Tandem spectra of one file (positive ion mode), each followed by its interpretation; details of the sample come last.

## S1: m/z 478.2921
+++ > 50 % | 478.2929 [precursor] / 337.2738 [C21H37O3+]
++ 10–50 % | 460.2820 [C23H43NO6P+ (H2O lost)] / 62.0595 [C2H8NO+] / 44.0492 [C2H6N+]
+ ≤ 10 % | 216.0637 / 417.2407 [C21H38O6P+ (C2H7NO lost)] / 306.2784 [C20H36NO+] / 198.0521 [C5H13NO5P+]
-> lysophosphatidylethanolamine; LPE 18:2; C23H44NO7P; [M+H]+. Double-bond position and branching are not determined. Retention time: 10.4 min.

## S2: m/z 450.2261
+++ > 50 % | 130.0650 [C9H8N+]
++ 10–50 % | 450.2264 [precursor] / 392.1855 [C24H26NO4+ (C3H6O lost)]
+ ≤ 10 % | 432.2160 [C27H30NO4+ (H2O lost)] / 374.1730 [C24H24NO3+ (C3H8O2 lost)] / 360.1592 [C23H22NO3+ (C4H10O2 lost)]
-> C27H32NO5+; most likely C27H31NO5 as [M+H]+. No structure assigned. (p = 0.93). Retention time: 10.9 min.
Possible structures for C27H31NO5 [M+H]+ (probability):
  CC1(C)OC23CCC4(C)C(O)(C2=CC(=O)C1O3)C(O)CC1Cc2c([nH]c3ccccc23)C14C (26%)
  CC(C)(O)C1OC2=CCC3(C)C(O)(C2=CC1=O)C(O)CC1Cc2c([nH]c4ccccc24)C13C (9%)
  something else (65%)

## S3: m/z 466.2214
+++ > 50 % | 146.0596 [C9H8NO+] / 263.1277 [C15H19O4+] / 245.1171 [C15H17O3+] / 466.2227 [precursor]
++ 10–50 % | 390.1681 [C24H24NO4+ (C3H8O2 lost)] / 408.1815 / 303.1578 [C18H23O4+] / 285.1482 [C18H21O3+]
+ ≤ 10 % | 249.1472 [C15H21O3+] / 358.1399 / 210.0888 / 213.0896 [C14H13O2+] / 91.0549 [C7H7+] / 438.1421 / 376.1518 [C23H22NO4+ (C4H10O2 lost)] / 430.2002 [C27H28NO4+ (2 H2O lost)] / 297.1502
-> The ion is C27H32NO6+. (p = 0.99). Retention time: 10.9 min.

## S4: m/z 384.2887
+++ > 50 % | 145.1016 [C11H13+] / 213.1646 / 95.0864 / 215.1785 [C16H23+] / 119.0858 [C9H11+] / 107.0858 [C8H11+]
++ 10–50 % | 211.1140 / 197.1329 [C15H17+] / 159.1154 / 150.0890 / 123.1184 / 129.0010 / 147.1171 [C11H15+] / 158.1041 / 109.1015 [C8H13+] / 196.9534 / 112.0759 [C6H10NO+] / 55.0536 [C4H7+] / 152.1062 [C9H14NO+] / 121.1015 [C9H13+] / 236.1491 / 211.1483 [C16H19+]
-> The ion is C25H38NO2+. (p = 0.97). Retention time: 11.2 min.

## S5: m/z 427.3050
+++ > 50 % | 95.0849 [C7H11+] / 67.0544 [C5H7+] / 69.0331 [C4H5O+]
++ 10–50 % | 81.0691 [C6H9+] / 55.0538 [C4H7+] / 91.0535 [C7H7+] / 61.0285 [C2H5O2+] / 83.0482 [C5H7O+] / 85.0277 [C4H5O2+] / 69.0690 [C5H9+] / 43.0532 [C3H7+] / 81.0332 [C5H5O+] / 43.0176 [C2H3O+] / 53.0380 [C4H5+] / 45.0322 / 41.0385 [C3H5+] / 79.0539 [C6H7+] / 71.0491 [C4H7O+] / 119.0867 / 71.0842 / 139.0765 / 333.1751
-> The ion is C24H43O6+. (p = 0.93). Retention time: 11.3 min.
Possible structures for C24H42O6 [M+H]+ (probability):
  CCCCCC=CCC=CCCCCCCCC(=O)OCC(O)C1OCC(O)C1O (13%)
  CCCCCC=CCC=CCCCCCCCC(=O)OC(CO)C1OCC(O)C1O (4%)
  something else (83%)

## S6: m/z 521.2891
+++ > 50 % | 475.2841 [C31H39O4+ (CH2O2 lost)] / 471.2513 [C31H35O4+ (CH6O2 lost)] / 443.2578 [C30H35O3+ (C2H6O3 lost)] / 489.2623 [C31H37O5+ (CH4O lost)] / 461.2680 [C30H37O4+ (C2H4O2 lost)]
++ 10–50 % | 521.2869 [precursor] / 503.2770 [C32H39O5+ (H2O lost)] / 203.1060 [C13H15O2+] / 299.1628 [C19H23O3+] / 205.1217 [C13H17O2+] / 425.2483 [C30H33O2+ (C2H8O4 lost)] / 453.2420 [C31H33O3+ (CH8O3 lost)] / 257.1531 [C17H21O2+] / 485.2661 [C32H37O4+ (2 H2O lost)] / 317.1754 [C19H25O4+] / 221.1534 [C14H21O2+] / 415.2645 / 273.1840 [C18H25O2+] / 457.2740 [C31H37O3+ (CH2O2 + H2O lost)] / 285.1852 [C19H25O2+]
+ ≤ 10 % | 165.0904 [C10H13O2+] / 185.0957 [C13H13O+]
-> The ion is C32H41O6+. (p = 0.92). Retention time: 11.5 min.

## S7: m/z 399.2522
+++ > 50 % | 227.1798 [C17H23+] / 339.2328
++ 10–50 % | 311.2380 / 321.2204 [C23H29O+ (C2H6O3 lost)] / 95.0485 [C6H7O+] / 381.2400 [C25H33O3+ (H2O lost)] / 239.1784 [C18H23+] / 213.1632 [C16H21+] / 161.0962 [C11H13O+] / 185.1336 / 109.0654 [C7H9O+] / 251.1803 / 201.1267 [C14H17O+] / 209.1327 [C16H17+] / 293.2250 [C22H29+] / 231.1750 / 271.2079 / 167.0701 [C9H11O3+] / 145.0994 / 229.1937 [C17H25+] / 299.1991 [C20H27O2+] / 107.0851 [C8H11+]
-> The ion is C25H35O4+. (p = 0.97). Retention time: 11.8 min.

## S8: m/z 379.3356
+++ > 50 % | 69.0699 [C5H9+]
++ 10–50 % | 83.0856 [C6H11+] / 57.0698 [C4H9+] / 159.1169 [C12H15+]
+ ≤ 10 % | 145.1009 [C11H13+] / 253.1955 [C19H25+] / 125.1323 [C9H17+] / 81.0698 [C6H9+] / 379.3360 [precursor] / 95.0852 [C7H11+] / 147.1163 [C11H15+] / 107.0850 [C8H11+] / 133.1012 [C10H13+]
-> The ion is C28H43+. Likely class: Steroids and steroid derivatives. (p = 1.00). Retention time: 12.0 min.
Possible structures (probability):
  Ergosterol, CC(C)C(C)C=CC(C)C1CCC2C3=CC=C4CC(O)CCC4(C)C3CCC21C as [M+H-H2O]+ (26%)
  CC(C)C(C)C=CC(C)C1CCC2C3C(O)C=C4CC(O)CCC4(C)C3CCC12C as [M+H-2H2O]+ (8%)
  CC1=C(C=CC2=CCCC3(C)C2CCC3C(C)C=CC(C)C(C)C)CC(O)CC1 as [M+H-H2O]+ (4%)
  ergosta-7,22-diene-3beta,6beta-diol, CC(C)C(C)C=CC(C)C1CCC2C3=CC(O)C4CC(O)CCC4(C)C3CCC21C as [M+H-2H2O]+ (3%)
  something else (59%)

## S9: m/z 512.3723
+++ > 50 % | 379.3363 [C28H43+]
++ 10–50 % | 253.1950 [C19H25+] / 125.1324 [C9H17+]
+ ≤ 10 % | 83.0862 [C6H11+] / 145.1015 [C11H13+] / 159.1165 [C12H15+] / 309.2590 / 177.1634 [C13H21+] / 512.3719 [precursor] / 255.2120 / 57.0694 [C4H9+] / 69.0700 [C5H9+]
-> The ion is C32H50NO4+. Likely class: Steroids and steroid derivatives. (p = 0.94). Retention time: 12.0 min.

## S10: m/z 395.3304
+++ > 50 % | 395.3294 [precursor]
++ 10–50 % | 57.0693 [C4H9+] / 251.1787 [C19H23+] / 83.0853 [C6H11+] / 69.0700 [C5H9+] / 125.1322 [C9H17+]
+ ≤ 10 % | 366.0954 / 41.0382 [C3H5+] / 377.3164 / 311.2376 [C22H31O+ (C6H12 lost)] / 171.1144 / 237.1648 / 217.1562 / 157.0993 / 201.1272 [C14H17O+] / 109.1001 [C8H13+] / 81.0671 / 147.1148 / 135.1143 / 312.2383 / 231.1779 / 269.1918
-> The ion is C28H43O+. (p = 0.98). Retention time: 12.7 min.
Possible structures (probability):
  Cerevisterol, CC(C)C(C)C=CC(C)C1CCC2C3=CC(O)C4(O)CC(O)CCC4(C)C3CCC21C as [M+H-2H2O]+ (30%)
  dehydroergosterol, CC(C)C(C)C=CC(C)C1CCC2C3=CC=C4CC(O)CCC4(C)C3=CCC21C as [M+H]+ (24%)
  Cc1cc2c(c3c1CC(O)CC3)CCC1(C)C2CCC1C(C)C=CC(C)C(C)C as [M+H]+ (5%)
  something else (41%)

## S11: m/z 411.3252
+++ > 50 % | 69.0696 [C5H9+]
++ 10–50 % | 83.0849 [C6H11+] / 55.0538 [C4H7+] / 57.0697 [C4H9+] / 147.1169 [C11H15+] / 119.0848 [C9H11+] / 149.1294 / 175.1111 [C12H15O+] / 79.0533 [C6H7+] / 107.0854 [C8H11+] / 241.1948 [C18H25+] / 67.0535 [C5H7+] / 41.0379 [C3H5+] / 105.0682 / 43.0170 [C2H3O+] / 197.1315 [C15H17+] / 121.1000 [C9H13+] / 171.1157 [C13H15+] / 81.0695 [C6H9+] / 143.0840 / 159.1138 / 109.1014 [C8H13+]
-> The ion is C28H43O2+. Likely class: Steroids and steroid derivatives. (p = 1.00). Retention time: 12.9 min.
Possible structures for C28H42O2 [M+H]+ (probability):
  CC(C)C(C)C=CC(C)C1CCC2C3=CC(=O)C4(O)CC=CCC4(C)C3CCC21C (11%)
  cyathisterone, CC(C)C(C)C=CC(C)C1CCC2C3=CC(=O)C4CC(=O)CCC4(C)C3CCC21C (7%)
  something else (82%)

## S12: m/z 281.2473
+++ > 50 % | 83.0854 [C6H11+] / 97.1009 [C7H13+] / 263.2382 / 81.0705 [C6H9+] / 245.2282
++ 10–50 % | 69.0693 [C5H9+] / 57.0694 [C4H9+] / 111.1168 [C8H15+] / 95.0855 [C7H11+] / 241.1219 / 179.1427 [C12H19O+] / 105.0697 [C8H9+] / 163.1465 / 119.0856 [C9H11+] / 125.1318 [C9H17+] / 133.1023 / 149.1327 [C11H17+] / 193.1558 / 161.1313 / 129.0899 [C7H13O2+] / 55.0536 [C4H7+] / 83.0484 [C5H7O+]
-> The ion is C18H33O2+. Likely class: Fatty Acyls. (p = 1.00). Retention time: 12.9 min.

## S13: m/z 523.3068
+++ > 50 % | 212.1432 [C15H18N+] / 198.1277 [C14H16N+]
++ 10–50 % | 144.0805 [C10H10N+] / 399.1810 [C24H23N4O2+] / 455.2447 [C28H31N4O2+ (C5H8 lost)] / 467.2441 [C29H31N4O2+ (C4H8 lost)] / 387.1816 [C23H23N4O2+] / 158.0958 [C11H12N+]
+ ≤ 10 % | 411.1816 [C25H23N4O2+] / 523.3060 [precursor] / 196.1112 [C14H14N+] / 210.1281 [C15H16N+] / 266.1893 [C19H24N+]
-> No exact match. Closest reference: Amauromine, C=CC(C)(C)C12CC3C(=O)N4C(CC5(C(C)(C)C=C)c6ccccc6NC45)C(=O)N3C1Nc1ccccc12 ([M+H]+ 509.2911), shifted by +14.0157 (+CH2). (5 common, 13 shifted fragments) Ion C33H39N4O2+, neutral C33H38N4O2. The formula is firmer than the structure. Retention time: 12.9 min.

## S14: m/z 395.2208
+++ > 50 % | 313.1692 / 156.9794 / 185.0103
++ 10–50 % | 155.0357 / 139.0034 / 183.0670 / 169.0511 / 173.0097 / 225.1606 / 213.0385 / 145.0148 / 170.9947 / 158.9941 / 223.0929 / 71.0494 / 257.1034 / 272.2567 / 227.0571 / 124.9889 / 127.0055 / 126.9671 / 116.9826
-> No confident match or formula. Retention time: 13.2 min.

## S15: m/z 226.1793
+++ > 50 % | 81.0697 [C6H9+] / 67.0536 [C5H7+] / 69.0690 [C5H9+]
++ 10–50 % | 93.0694 [C7H9+] / 79.0539 [C6H7+] / 131.0849 [C10H11+ (C3H13NO2 lost)] / 107.0869 / 121.0990 / 149.1329 [C11H17+ (C2H7NO2 lost)] / 99.9683 / 95.0843 [C7H11+] / 58.0648 [C3H8N+] / 97.0639 [C6H9O+] / 43.0535 [C3H7+] / 55.0537 [C4H7+] / 44.0121 [CH2NO+] / 83.0486 [C5H7O+] / 55.0175 [C3H3O+] / 173.1311 [C13H17+ (2 H2O + NH3 lost)] / 114.0898 / 98.9596
+ ≤ 10 % | 83.0860 [C6H11+]
-> The ion is C13H24NO2+. (p = 1.00). Retention time: 13.3 min.

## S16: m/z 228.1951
+++ > 50 % | 55.0540 [C4H7+] / 81.0692 [C6H9+]
++ 10–50 % | 67.0547 [C5H7+] / 93.0704 [C7H9+] / 109.1014 [C8H13+] / 95.0850 [C7H11+] / 101.9637 / 43.0530 / 131.1518
+ ≤ 10 % | 145.9557 / 135.1145 / 123.1141
-> The ion is C13H26NO2+. (p = 1.00). Retention time: 13.4 min.

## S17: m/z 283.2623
+++ > 50 % | 141.1264 [C9H17O+] / 181.1581 [C12H21O+] / 81.0699 [C6H9+] / 71.0842 / 97.1000 [C7H13+] / 265.2527 [C18H33O+ (H2O lost)] / 247.2415 [C18H31+ (2 H2O lost)] / 85.1013 [C6H13+] / 57.0695 [C4H9+]
++ 10–50 % | 43.0536 [C3H7+] / 246.8576 / 119.0493 / 135.1185 / 265.1539 / 250.2278 / 69.0700 [C5H9+] / 150.1315 / 209.1876 / 191.1799 / 149.1309 / 109.1014 [C8H13+] / 248.8621
-> C18H35O2+; most likely C18H34O2 as [M+H]+. No structure assigned. (p = 0.90). Retention time: 13.5 min.

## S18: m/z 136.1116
+++ > 50 % | 79.0540 [C6H7+ (C3H7N lost)] / 77.0376 [C6H5+ (C3H9N lost)] / 106.0642 [C7H8N+ (C2H6 lost)] / 120.0804 [C8H10N+ (CH4 lost)] / 121.0881 [C8H11N+•]
++ 10–50 % | 80.0473 / 91.0542 [C7H7+ (C2H7N lost)] / 51.0228 [C4H3+ (C5H11N lost)] / 53.0376 [C4H5+ (C5H9N lost)] / 94.0649 [C6H8N+ (C3H6 lost)] / 93.0702 [C7H9+ (C2H5N lost)]
+ ≤ 10 % | 80.9403 / 121.1574 / 91.0738 / 65.9919 / 66.0453 / 77.1114
-> The ion is C9H14N+. (p = 1.00). Retention time: 13.8 min.

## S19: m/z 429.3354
+++ > 50 % | 429.3356 [precursor]
++ 10–50 % | 411.3260 [C28H43O2+ (H2O lost)] / 125.1322 [C9H17+] / 393.3141 [C28H41O+ (2 H2O lost)]
+ ≤ 10 % | 287.2003 [C19H27O2+] / 69.0678 / 83.0849 [C6H11+] / 177.1264 [C12H17O+] / 145.1009 [C11H13+] / 215.1424 [C15H19O+] / 133.1016 [C10H13+] / 295.2427 / 269.1876 / 285.1852 [C19H25O2+] / 189.1615 / 151.1122 [C10H15O+] / 231.1730 [C16H23O+] / 105.0699 [C8H9+] / 147.0814 / 95.0852 [C7H11+] / 185.1141 / 167.1073 [C10H15O2+]
-> The ion is C28H45O3+. Likely class: Steroids and steroid derivatives. (p = 1.00). Retention time: 14.0 min.

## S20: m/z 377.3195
+++ > 50 % | 157.1008 [C12H13+]
++ 10–50 % | 142.0777 [C11H10+•] / 57.0694 [C4H9+] / 159.1169 [C12H15+] / 41.0373 / 107.0847 [C8H11+] / 171.1156 [C13H15+] / 143.0857 [C11H11+] / 95.0853 [C7H11+]
+ ≤ 10 % | 67.0540 [C5H7+] / 109.0628 / 69.0700 [C5H9+] / 46.0647 / 81.0706 [C6H9+] / 196.1243 / 121.0987 / 79.0540 [C6H7+] / 219.0432 / 129.0729 / 189.0233 / 149.1325 [C11H17+]
-> The ion is C28H41+. (p = 0.93). Retention time: 14.0 min.

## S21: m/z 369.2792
+++ > 50 % | 95.0855 [C7H11+] / 119.0849 [C9H11+]
++ 10–50 % | 93.0697 [C7H9+] / 145.1003 [C11H13+] / 109.1025 / 147.1157 [C11H15+] / 146.1078 [C11H14+•] / 135.1159 [C10H15+] / 229.1962 / 111.0799 [C7H11O+] / 270.2334 [C20H30+•] / 159.1163 [C12H15+] / 177.1648 / 123.1156 [C9H15+] / 215.1806 / 107.0855 [C8H11+] / 121.1002 [C9H13+] / 175.1462 / 69.0684 / 213.1636 [C16H21+] / 199.1504 / 201.1300
-> The ion is C25H37O2+. Likely class: Prenol lipids. (p = 1.00). Retention time: 14.2 min.

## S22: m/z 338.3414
+++ > 50 % | 43.0538 [C3H7+] / 57.0697 [C4H9+] / 55.0537 [C4H7+]
++ 10–50 % | 69.0703 [C5H9+] / 67.0542 [C5H7+] / 71.0852 [C5H11+] / 83.0855 [C6H11+] / 81.0696 [C6H9+] / 93.0696 [C7H9+] / 41.0384 [C3H5+]
+ ≤ 10 % | 44.0128 [CH2NO+] / 72.0807 [C4H10N+] / 97.1005 [C7H13+] / 109.1013 [C8H13+] / 79.0541 [C6H7+] / 69.0331 [C4H5O+] / 125.0967 [C8H13O+] / 97.0645 [C6H9O+] / 55.0182 [C3H3O+]
-> The ion is C22H44NO+. Likely class: Fatty Acyls. (p = 1.00). Retention time: 14.2 min.

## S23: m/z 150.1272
+++ > 50 % | 135.1035 [C9H13N+•] / 150.1267 [precursor] / 121.0875 [C8H11N+•]
++ 10–50 % | 108.0801 [C7H10N+ (C3H6 lost)] / 108.9025 / 67.0546 [C5H7+ (C5H9N lost)]
-> The ion is C10H16N+. (p = 1.00). Retention time: 14.3 min.

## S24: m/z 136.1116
+++ > 50 % | 121.0882 [C8H11N+•] / 120.0811 [C8H10N+ (CH4 lost)] / 79.0530 [C6H7+ (C3H7N lost)] / 94.0644 [C6H8N+ (C3H6 lost)]
++ 10–50 % | 92.0481 / 42.0327 [C2H4N+ (C7H10 lost)] / 106.0640 [C7H8N+ (C2H6 lost)] / 122.0834 / 53.0377 [C4H5+ (C5H9N lost)] / 55.0179 / 93.0563 [C6H7N+•] / 55.0536 [C4H7+ (C5H7N lost)] / 51.0226 [C4H3+ (C5H11N lost)] / 77.0362
+ ≤ 10 % | 78.0451 / 41.0361 / 132.0796 / 69.8964 / 65.9755
-> The ion is C9H14N+. (p = 0.99). Retention time: 14.5 min.

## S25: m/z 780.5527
+++ > 50 % | 780.5542 [precursor] / 184.0720 [C5H15NO4P+]
++ 10–50 % | 86.0960 [C5H12N+]
+ ≤ 10 % | 166.0358 / 599.4312
-> Level 3: PC 36:5 | C44H78NO8P | [M+H]+. Retention time: 14.7 min.

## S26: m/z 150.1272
+++ > 50 % | 135.1037 [C9H13N+•] / 150.1266 [precursor] / 121.0877 [C8H11N+•]
++ 10–50 % | 104.0480 / 134.0968 [C9H12N+ (CH4 lost)]
+ ≤ 10 % | 107.0507 / 134.0780 / 106.0636
-> The ion is C10H16N+. (p = 1.00). Retention time: 14.7 min.

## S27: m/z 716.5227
+++ > 50 % | 575.5029 [C37H67O4+] / 95.0853 [C7H11+] / 184.0735 [C5H15NO4P+]
++ 10–50 % | 109.1020 / 57.0690 [C4H9+] / 71.0850 [C5H11+] / 81.0694 [C6H9+] / 121.0999 [C9H13+] / 135.1149 / 239.2393 / 119.0840 / 180.0430 / 44.0489 [C2H6N+] / 124.1186 / 161.1304 / 83.0851 [C6H11+] / 43.0539 [C3H7+] / 123.1155 / 124.9980 / 137.1313 [C10H17+] / 67.0536 [C5H7+] / 107.0483 [C7H7O+]
-> The ion is C39H75NO8P+. (p = 0.99). Retention time: 15.3 min.

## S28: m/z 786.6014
+++ > 50 % | 786.6006 [precursor]
++ 10–50 % | 184.0719 [C9H12O4+•]
+ ≤ 10 % | 769.6792 / 656.8621 / 768.7706 / 781.2845 / 735.5169 / 783.1008 / 524.3726 / 621.0068
-> PC 36:2, C44H84NO8P, [M+H]+; phosphatidylcholine by its class-specific fragments. Only the total of carbons and double bonds is known. Retention time: 15.6 min.

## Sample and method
Organism: Aspergillus section Flavi
Acquired on: Agilent Quadrupole Time-of-Flight LC/MS
Study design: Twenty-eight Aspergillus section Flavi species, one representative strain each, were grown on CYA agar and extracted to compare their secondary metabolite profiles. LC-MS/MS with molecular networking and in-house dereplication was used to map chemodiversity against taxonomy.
Sample metadata: extract: isopropanol:ethyl acetate (1:3) with 1% formic acid; medium: Czapek yeast agar (CYA); material: agar culture plugs; time: 7 days
Data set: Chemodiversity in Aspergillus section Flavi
